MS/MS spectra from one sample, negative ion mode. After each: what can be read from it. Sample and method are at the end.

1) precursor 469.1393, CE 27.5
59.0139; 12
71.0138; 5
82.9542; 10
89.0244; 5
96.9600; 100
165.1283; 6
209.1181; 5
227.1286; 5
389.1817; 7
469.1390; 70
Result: Ion C18H29O12S-, likely [M-H]- of C18H30O12S; structure open. Class: Fatty Acyls. Confidence 0.98.
Peaks:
- 59.0139: C2H3O2-
- 71.0138: C3H3O2-
- 89.0244: C3H5O3-
- 96.9600: HO4S-
- 165.1283: C11H17O-
- 209.1181: C12H17O3-
- 227.1286: C12H19O4-
- 389.1817: C18H29O9- loss of SO3
- 469.1390: precursor

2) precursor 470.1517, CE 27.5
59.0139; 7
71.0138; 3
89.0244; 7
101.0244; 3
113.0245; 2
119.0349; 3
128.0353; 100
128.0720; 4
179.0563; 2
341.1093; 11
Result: Ion formula probably C17H28NO14-. Confidence 0.81.
Peaks:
- 59.0139: C2H3O2-
- 89.0244: C3H5O3-
- 128.0353: C5H6NO3-
- 341.1093: C12H21O11- loss of C5H7NO3

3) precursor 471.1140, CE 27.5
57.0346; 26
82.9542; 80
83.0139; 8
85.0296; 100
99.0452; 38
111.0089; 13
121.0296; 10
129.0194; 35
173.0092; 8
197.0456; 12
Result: Ion C20H23O13-, likely [M-H]- of C20H24O13; structure open. Confidence 0.99.
Peaks:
- 57.0346: C3H5O-
- 83.0139: C4H3O2-
- 85.0296: C4H5O2-
- 99.0452: C5H7O2-
- 111.0089: C5H3O3-
- 121.0296: C7H5O2-
- 129.0194: C5H5O4-
- 173.0092: C6H5O6-
- 197.0456: C9H9O5-

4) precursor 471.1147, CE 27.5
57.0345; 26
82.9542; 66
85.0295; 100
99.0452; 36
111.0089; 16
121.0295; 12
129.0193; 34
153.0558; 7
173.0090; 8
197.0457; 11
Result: Ion C20H23O13-, likely [M-H]- of C20H24O13; structure open. Confidence 0.99.
Peaks:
- 57.0345: C3H5O-
- 85.0295: C4H5O2-
- 99.0452: C5H7O2-
- 111.0089: C5H3O3-
- 121.0295: C7H5O2-
- 129.0193: C5H5O4-
- 153.0558: C8H9O3-
- 173.0090: C6H5O6-
- 197.0457: C9H9O5-

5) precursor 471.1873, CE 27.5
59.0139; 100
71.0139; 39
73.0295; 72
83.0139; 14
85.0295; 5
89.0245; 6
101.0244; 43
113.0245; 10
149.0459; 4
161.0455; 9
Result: Ion C22H31O11-, likely [M-H]- of C22H32O11; structure open. Confidence 0.89.
Peaks:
- 59.0139: C2H3O2-
- 71.0139: C3H3O2-
- 73.0295: C3H5O2-
- 83.0139: C4H3O2-
- 85.0295: C4H5O2-
- 89.0245: C3H5O3-
- 101.0244: C4H5O3-
- 113.0245: C5H5O3-
- 149.0459: C5H9O5-
- 161.0455: C6H9O5-

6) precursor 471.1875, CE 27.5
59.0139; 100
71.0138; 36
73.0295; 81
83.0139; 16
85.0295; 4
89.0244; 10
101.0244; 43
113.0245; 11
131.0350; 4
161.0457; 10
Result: Ion C22H31O11-, likely [M-H]- of C22H32O11; structure open. Confidence 0.89.
Peaks:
- 59.0139: C2H3O2-
- 71.0138: C3H3O2-
- 73.0295: C3H5O2-
- 83.0139: C4H3O2-
- 85.0295: C4H5O2-
- 89.0244: C3H5O3-
- 101.0244: C4H5O3-
- 113.0245: C5H5O3-
- 131.0350: C5H7O4-
- 161.0457: C6H9O5-

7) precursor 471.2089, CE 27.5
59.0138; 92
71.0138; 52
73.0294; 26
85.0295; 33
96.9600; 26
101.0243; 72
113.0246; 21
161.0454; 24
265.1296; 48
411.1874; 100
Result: Ion C19H35O13-, likely [M+CH3COO]- of C17H32O11; structure open. Confidence 0.85.
Peaks:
- 59.0138: C2H3O2-
- 71.0138: C3H3O2-
- 73.0294: C3H5O2-
- 85.0295: C4H5O2-
- 101.0243: C4H5O3-
- 113.0246: C5H5O3-
- 161.0454: C6H9O5-
- 265.1296: C11H21O7-
- 411.1874: C17H31O11- loss of C2H4O2

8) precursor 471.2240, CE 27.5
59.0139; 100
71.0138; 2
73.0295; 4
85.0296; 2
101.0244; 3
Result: Ion C23H35O10-; neutral C23H36O10, RDBE 6; structure open.
Peaks:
- 59.0139: C2H3O2-

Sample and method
Source given for the study: Glycine max
MS platform: Q Exactive
Dataset: Reference metabolome of Glycine max, several tissues, redundant spectra removed
